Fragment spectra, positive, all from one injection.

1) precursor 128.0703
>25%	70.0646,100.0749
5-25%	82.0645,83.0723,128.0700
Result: The ion is C6H10NO2+. (p = 0.99). Retention time: 16.9 min.
Peak formulas, by exact mass: 70.0646 C4H8N+; 82.0645 C5H8N+; 100.0749 C5H10NO+; 128.0700 precursor

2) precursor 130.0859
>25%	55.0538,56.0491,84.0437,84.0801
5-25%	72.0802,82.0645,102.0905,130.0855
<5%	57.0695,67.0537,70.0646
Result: The ion is C6H12NO2+. (p = 1.00). Retention time: 16.9 min.
Peak formulas, by exact mass: 55.0538 C4H7+; 56.0491 C3H6N+; 57.0695 C4H9+; 67.0537 C5H7+; 70.0646 C4H8N+; 72.0802 C4H10N+; 82.0645 C5H8N+; 84.0437 C4H6NO+; 84.0801 C5H10N+; 102.0905 C5H12NO+; 130.0855 precursor

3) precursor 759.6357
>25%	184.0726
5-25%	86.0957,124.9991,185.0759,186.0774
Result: Fragments are those of a sphingomyelin. Mass fits SM 38:1;O2, C43H87N2O6P, as [M+H]+. Sum composition; the individual chains are not resolved. Retention time: 16.9 min.
Peak formulas, by exact mass: 86.0957 C5H12N+; 124.9991 C2H6O4P+; 184.0726 C5H15NO4P+

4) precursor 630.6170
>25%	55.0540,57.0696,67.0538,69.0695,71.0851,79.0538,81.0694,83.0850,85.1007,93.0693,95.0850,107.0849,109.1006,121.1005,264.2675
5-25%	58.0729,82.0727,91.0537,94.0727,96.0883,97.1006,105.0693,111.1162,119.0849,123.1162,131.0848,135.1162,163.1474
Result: ceramide; Cer 18:1;O2/24:1; C42H81NO3; [M+H-H2O]+. Retention time: 16.9 min.
Peak formulas, by exact mass: 55.0540 C4H7+; 57.0696 C4H9+; 67.0538 C5H7+; 69.0695 C5H9+; 71.0851 C5H11+; 79.0538 C6H7+; 81.0694 C6H9+; 83.0850 C6H11+; 85.1007 C6H13+; 91.0537 C7H7+; 93.0693 C7H9+; 95.0850 C7H11+; 97.1006 C7H13+; 105.0693 C8H9+; 107.0849 C8H11+; 109.1006 C8H13+; 111.1162 C8H15+; 119.0849 C9H11+; 121.1005 C9H13+; 123.1162 C9H15+; 131.0848 C10H11+; 135.1162 C10H15+; 163.1474 C12H19+; 264.2675 C18H34N+

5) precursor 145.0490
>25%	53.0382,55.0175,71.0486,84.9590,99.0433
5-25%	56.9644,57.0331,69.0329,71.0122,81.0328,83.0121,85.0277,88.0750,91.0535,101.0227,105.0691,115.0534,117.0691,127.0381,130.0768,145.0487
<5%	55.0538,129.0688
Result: The ion is C6H9O4+. Possibly formed in the source. (p = 1.00). Retention time: 16.9 min.
Peak formulas, by exact mass: 53.0382 C4H5+; 55.0175 C3H3O+; 55.0538 C4H7+; 57.0331 C3H5O+; 69.0329 C4H5O+; 71.0122 C3H3O2+; 71.0486 C4H7O+; 81.0328 C5H5O+; 83.0121 C4H3O2+; 85.0277 C4H5O2+; 99.0433 C5H7O2+; 101.0227 C4H5O3+; 127.0381 C6H7O3+; 145.0487 precursor

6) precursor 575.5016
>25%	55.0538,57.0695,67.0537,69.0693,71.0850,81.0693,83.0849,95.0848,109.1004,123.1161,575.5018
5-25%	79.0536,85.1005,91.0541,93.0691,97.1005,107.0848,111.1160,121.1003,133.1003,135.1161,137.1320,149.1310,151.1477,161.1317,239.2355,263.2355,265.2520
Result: Likely formula C37H68O5 ([M+H-H2O]+, ion C37H67O4+). (p = 0.95). Retention time: 17.0 min.
Peak formulas, by exact mass: 55.0538 C4H7+; 57.0695 C4H9+; 67.0537 C5H7+; 69.0693 C5H9+; 71.0850 C5H11+; 79.0536 C6H7+; 81.0693 C6H9+; 83.0849 C6H11+; 85.1005 C6H13+; 91.0541 C7H7+; 93.0691 C7H9+; 95.0848 C7H11+; 97.1005 C7H13+; 107.0848 C8H11+; 109.1004 C8H13+; 111.1160 C8H15+; 121.1003 C9H13+; 123.1161 C9H15+; 133.1003 C10H13+; 135.1161 C10H15+; 137.1320 C10H17+; 149.1310 C11H17+; 151.1477 C11H19+; 161.1317 C12H17+; 239.2355 C16H31O+; 263.2355 C18H31O+; 575.5018 precursor

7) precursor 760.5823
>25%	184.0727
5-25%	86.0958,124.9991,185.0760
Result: phosphatidylcholine; PC 34:1; C42H82NO8P; [M+H]+. Retention time: 17.0 min.
Peak formulas, by exact mass: 86.0958 C5H12N+; 124.9991 C2H6O4P+; 184.0727 C5H15NO4P+

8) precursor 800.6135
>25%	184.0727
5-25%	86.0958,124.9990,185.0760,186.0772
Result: The ion is C45H87NO8P+. (p = 1.00). Retention time: 17.0 min.
Peak formulas, by exact mass: 86.0958 C5H12N+; 124.9990 C2H6O4P+; 184.0727 C5H15NO4P+

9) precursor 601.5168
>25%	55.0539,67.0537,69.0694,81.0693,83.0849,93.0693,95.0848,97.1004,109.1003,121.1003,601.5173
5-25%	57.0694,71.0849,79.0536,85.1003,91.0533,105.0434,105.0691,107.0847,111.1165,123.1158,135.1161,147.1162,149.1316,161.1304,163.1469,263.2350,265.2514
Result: Likely formula C39H70O5 ([M+H-H2O]+, ion C39H69O4+). (p = 0.91). Retention time: 17.0 min.
Peak formulas, by exact mass: 55.0539 C4H7+; 57.0694 C4H9+; 67.0537 C5H7+; 69.0694 C5H9+; 71.0849 C5H11+; 79.0536 C6H7+; 81.0693 C6H9+; 83.0849 C6H11+; 85.1003 C6H13+; 91.0533 C7H7+; 93.0693 C7H9+; 95.0848 C7H11+; 97.1004 C7H13+; 105.0691 C8H9+; 107.0847 C8H11+; 109.1003 C8H13+; 111.1165 C8H15+; 121.1003 C9H13+; 123.1158 C9H15+; 135.1161 C10H15+; 147.1162 C11H15+; 149.1316 C11H17+; 161.1304 C12H17+; 163.1469 C12H19+; 263.2350 C18H31O+; 265.2514 C18H33O+; 601.5173 precursor

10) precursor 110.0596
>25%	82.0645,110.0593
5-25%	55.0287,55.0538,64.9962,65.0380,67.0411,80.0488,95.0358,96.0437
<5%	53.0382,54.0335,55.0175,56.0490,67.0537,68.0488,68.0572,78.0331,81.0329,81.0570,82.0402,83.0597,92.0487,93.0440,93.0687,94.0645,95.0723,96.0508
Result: The ion is C6H8NO+. (p = 1.00). Retention time: 17.0 min.
Peak formulas, by exact mass: 53.0382 C4H5+; 54.0335 C3H4N+; 55.0175 C3H3O+; 55.0538 C4H7+; 56.0490 C3H6N+; 65.0380 C5H5+; 67.0537 C5H7+; 68.0488 C4H6N+; 78.0331 C5H4N+; 80.0488 C5H6N+; 81.0329 C5H5O+; 82.0645 C5H8N+; 92.0487 C6H6N+; 95.0358 C5H5NO+•; 96.0437 C5H6NO+; 110.0593 precursor

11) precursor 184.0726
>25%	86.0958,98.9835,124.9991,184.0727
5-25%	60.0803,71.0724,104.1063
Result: The ion is C5H15NO4P+. (p = 1.00). Retention time: 17.0 min.
Peak formulas, by exact mass: 60.0803 C3H10N+; 86.0958 C5H12N+; 98.9835 H4O4P+; 104.1063 C5H14NO+; 124.9991 C2H6O4P+; 184.0727 precursor

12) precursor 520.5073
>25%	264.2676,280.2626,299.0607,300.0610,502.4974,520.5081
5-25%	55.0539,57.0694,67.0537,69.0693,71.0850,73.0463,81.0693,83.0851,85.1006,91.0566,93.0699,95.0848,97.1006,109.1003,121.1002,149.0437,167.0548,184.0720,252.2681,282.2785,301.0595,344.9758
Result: Level 3: Cer 18:1;O2/16:0 | C34H67NO3 | [M+H-H2O]+. Retention time: 17.0 min.
Peak formulas, by exact mass: 55.0539 C4H7+; 57.0694 C4H9+; 67.0537 C5H7+; 69.0693 C5H9+; 71.0850 C5H11+; 81.0693 C6H9+; 83.0851 C6H11+; 85.1006 C6H13+; 93.0699 C7H9+; 95.0848 C7H11+; 97.1006 C7H13+; 109.1003 C8H13+; 121.1002 C9H13+; 264.2676 C18H34N+; 520.5081 precursor

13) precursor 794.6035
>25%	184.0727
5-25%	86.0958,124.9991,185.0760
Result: Level 3: PC O-38:5 | C46H84NO7P | [M+H]+. Retention time: 17.0 min.
Peak formulas, by exact mass: 86.0958 C5H12N+; 124.9991 C2H6O4P+; 184.0727 C5H15NO4P+

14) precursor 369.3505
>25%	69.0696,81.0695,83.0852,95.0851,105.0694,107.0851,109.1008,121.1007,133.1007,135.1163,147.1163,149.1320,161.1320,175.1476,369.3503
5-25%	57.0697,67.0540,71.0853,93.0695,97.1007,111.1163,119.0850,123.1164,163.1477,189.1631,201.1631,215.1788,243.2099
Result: The ion is C27H45+. (p = 1.00). Retention time: 17.0 min.
Peak formulas, by exact mass: 57.0697 C4H9+; 67.0540 C5H7+; 69.0696 C5H9+; 71.0853 C5H11+; 81.0695 C6H9+; 83.0852 C6H11+; 93.0695 C7H9+; 95.0851 C7H11+; 97.1007 C7H13+; 105.0694 C8H9+; 107.0851 C8H11+; 109.1008 C8H13+; 111.1163 C8H15+; 119.0850 C9H11+; 121.1007 C9H13+; 123.1164 C9H15+; 133.1007 C10H13+; 135.1163 C10H15+; 147.1163 C11H15+; 149.1320 C11H17+; 161.1320 C12H17+; 163.1477 C12H19+; 175.1476 C13H19+; 189.1631 C14H21+; 201.1631 C15H21+; 215.1788 C16H23+; 243.2099 C18H27+; 369.3503 precursor
Chance of each structure: 0.18 Cholestan-3-One, CC(C)CCCC(C)C1CCC2C3CCC4CC(=O)CCC4(C)C3CCC12C as [M+H-H2O]+; 0.07 5-beta-cholestan-3-beta,6-beta-diol, CC(C)CCCC(C)C1CCC2C3CC(O)C4CC(O)CCC4(C)C3CCC12C as [M+H-2H2O]+; 0.06 5beta-cholestane-3alpha,7alpha-diol, CC(C)CCCC(C)C1CCC2C3C(O)CC4CC(O)CCC4(C)C3CCC12C as [M+H-2H2O]+; 0.06 5alpha-Hydroxycholesterol, CC(C)CCCC(C)C1CCC2C3CCC4(O)CC(O)CCC4(C)C3CCC12C as [M+H-2H2O]+; 0.05 CC(C)CCCC(C)C1CCC2C3CCC4CC(O)CC(O)C4(C)C3CCC12C as [M+H-2H2O]+; 0.58 none of these

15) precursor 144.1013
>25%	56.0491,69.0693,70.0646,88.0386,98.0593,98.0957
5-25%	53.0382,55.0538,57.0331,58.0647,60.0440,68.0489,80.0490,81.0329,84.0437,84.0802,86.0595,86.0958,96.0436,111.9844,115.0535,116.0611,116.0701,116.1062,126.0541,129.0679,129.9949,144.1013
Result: The ion is C7H14NO2+. (p = 0.99). Retention time: 17.0 min.
Peak formulas, by exact mass: 53.0382 C4H5+; 55.0538 C4H7+; 56.0491 C3H6N+; 57.0331 C3H5O+; 58.0647 C3H8N+; 60.0440 C2H6NO+; 68.0489 C4H6N+; 69.0693 C5H9+; 70.0646 C4H8N+; 80.0490 C5H6N+; 81.0329 C5H5O+; 84.0437 C4H6NO+; 84.0802 C5H10N+; 86.0595 C4H8NO+; 86.0958 C5H12N+; 88.0386 C3H6NO2+; 96.0436 C5H6NO+; 98.0593 C5H8NO+; 98.0957 C6H12N+; 116.0701 C5H10NO2+; 116.1062 C6H14NO+; 144.1013 precursor

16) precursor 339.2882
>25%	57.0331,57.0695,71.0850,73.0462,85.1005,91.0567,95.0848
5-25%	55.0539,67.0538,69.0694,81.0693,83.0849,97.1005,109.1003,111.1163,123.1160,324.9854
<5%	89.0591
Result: The ion is C21H39O3+. (p = 1.00). Retention time: 17.1 min.
Peak formulas, by exact mass: 55.0539 C4H7+; 57.0331 C3H5O+; 57.0695 C4H9+; 67.0538 C5H7+; 69.0694 C5H9+; 71.0850 C5H11+; 81.0693 C6H9+; 83.0849 C6H11+; 85.1005 C6H13+; 95.0848 C7H11+; 97.1005 C7H13+; 109.1003 C8H13+; 111.1163 C8H15+; 123.1160 C9H15+

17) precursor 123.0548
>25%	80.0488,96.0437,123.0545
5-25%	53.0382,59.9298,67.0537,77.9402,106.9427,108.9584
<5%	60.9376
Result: [M+H]+ of C6H6N2O: Nicotinamide, NC(=O)c1cccnc1. (p = 0.97). Retention time: 17.1 min.
Peak formulas, by exact mass: 53.0382 C4H5+; 67.0537 C5H7+; 80.0488 C5H6N+; 96.0437 C5H6NO+; 123.0545 precursor
Chance of each structure for C6H6N2O [M+H]+: 0.97 Nicotinamide, NC(=O)c1cccnc1; 0.03 none of these

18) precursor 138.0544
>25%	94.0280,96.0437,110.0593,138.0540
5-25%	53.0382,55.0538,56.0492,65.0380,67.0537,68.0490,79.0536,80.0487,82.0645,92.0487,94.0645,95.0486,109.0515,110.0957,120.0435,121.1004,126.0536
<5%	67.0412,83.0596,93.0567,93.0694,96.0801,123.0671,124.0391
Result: The ion is C7H8NO2+. (p = 0.99). Retention time: 17.1 min.
Peak formulas, by exact mass: 53.0382 C4H5+; 55.0538 C4H7+; 56.0492 C3H6N+; 65.0380 C5H5+; 67.0537 C5H7+; 68.0490 C4H6N+; 79.0536 C6H7+; 80.0487 C5H6N+; 82.0645 C5H8N+; 92.0487 C6H6N+; 94.0280 C5H4NO+; 94.0645 C6H8N+; 95.0486 C6H7O+; 96.0437 C5H6NO+; 109.0515 C6H7NO+•; 110.0593 C6H8NO+; 120.0435 C7H6NO+; 124.0391 C6H6NO2+; 138.0540 precursor

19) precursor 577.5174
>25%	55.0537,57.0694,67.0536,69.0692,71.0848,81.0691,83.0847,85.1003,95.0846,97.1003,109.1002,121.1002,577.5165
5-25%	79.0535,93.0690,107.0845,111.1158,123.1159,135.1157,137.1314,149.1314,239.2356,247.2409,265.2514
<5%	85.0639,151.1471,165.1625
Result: The ion is C37H69O4+. (p = 1.00). Retention time: 17.1 min.
Peak formulas, by exact mass: 55.0537 C4H7+; 57.0694 C4H9+; 67.0536 C5H7+; 69.0692 C5H9+; 71.0848 C5H11+; 79.0535 C6H7+; 81.0691 C6H9+; 83.0847 C6H11+; 85.0639 C5H9O+; 85.1003 C6H13+; 93.0690 C7H9+; 95.0846 C7H11+; 97.1003 C7H13+; 107.0845 C8H11+; 109.1002 C8H13+; 111.1158 C8H15+; 121.1002 C9H13+; 123.1159 C9H15+; 135.1157 C10H15+; 137.1314 C10H17+; 149.1314 C11H17+; 151.1471 C11H19+; 165.1625 C12H21+; 239.2356 C16H31O+; 247.2409 C18H31+; 265.2514 C18H33O+; 577.5165 precursor

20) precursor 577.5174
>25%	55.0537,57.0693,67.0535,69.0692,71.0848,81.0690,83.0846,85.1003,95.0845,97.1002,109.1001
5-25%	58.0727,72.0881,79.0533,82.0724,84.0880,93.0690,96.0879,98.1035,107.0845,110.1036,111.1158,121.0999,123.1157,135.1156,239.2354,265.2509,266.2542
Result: The ion is C37H69O4+. (p = 1.00). Retention time: 17.1 min.
Peak formulas, by exact mass: 55.0537 C4H7+; 57.0693 C4H9+; 67.0535 C5H7+; 69.0692 C5H9+; 71.0848 C5H11+; 79.0533 C6H7+; 81.0690 C6H9+; 83.0846 C6H11+; 85.1003 C6H13+; 93.0690 C7H9+; 95.0845 C7H11+; 97.1002 C7H13+; 107.0845 C8H11+; 109.1001 C8H13+; 111.1158 C8H15+; 121.0999 C9H13+; 123.1157 C9H15+; 135.1156 C10H15+; 239.2354 C16H31O+; 265.2509 C18H33O+

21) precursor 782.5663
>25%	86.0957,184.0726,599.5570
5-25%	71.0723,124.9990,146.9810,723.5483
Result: The ion is C42H82NNaO8P+. Likely class: Glycerophospholipids. (p = 0.95). Retention time: 17.1 min.
Peak formulas, by exact mass: 86.0957 C5H12N+; 146.9810 C2H5NaO4P+; 599.5570 C37H75O5+

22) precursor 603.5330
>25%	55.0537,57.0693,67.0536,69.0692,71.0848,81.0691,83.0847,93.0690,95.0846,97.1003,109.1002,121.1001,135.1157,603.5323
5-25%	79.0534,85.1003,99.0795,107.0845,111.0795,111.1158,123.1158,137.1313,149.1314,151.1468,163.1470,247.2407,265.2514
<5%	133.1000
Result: The ion is C39H71O4+. (p = 1.00). Retention time: 17.1 min.
Peak formulas, by exact mass: 55.0537 C4H7+; 57.0693 C4H9+; 67.0536 C5H7+; 69.0692 C5H9+; 71.0848 C5H11+; 79.0534 C6H7+; 81.0691 C6H9+; 83.0847 C6H11+; 85.1003 C6H13+; 93.0690 C7H9+; 95.0846 C7H11+; 97.1003 C7H13+; 99.0795 C6H11O+; 107.0845 C8H11+; 109.1002 C8H13+; 111.0795 C7H11O+; 111.1158 C8H15+; 121.1001 C9H13+; 123.1158 C9H15+; 133.1000 C10H13+; 135.1157 C10H15+; 137.1313 C10H17+; 149.1314 C11H17+; 151.1468 C11H19+; 163.1470 C12H19+; 247.2407 C18H31+; 265.2514 C18H33O+; 603.5323 precursor

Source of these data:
Acquired on: Orbitrap Fusion Lumos
Method: C18 HSS T3, positive mode
Run type: blank
Title: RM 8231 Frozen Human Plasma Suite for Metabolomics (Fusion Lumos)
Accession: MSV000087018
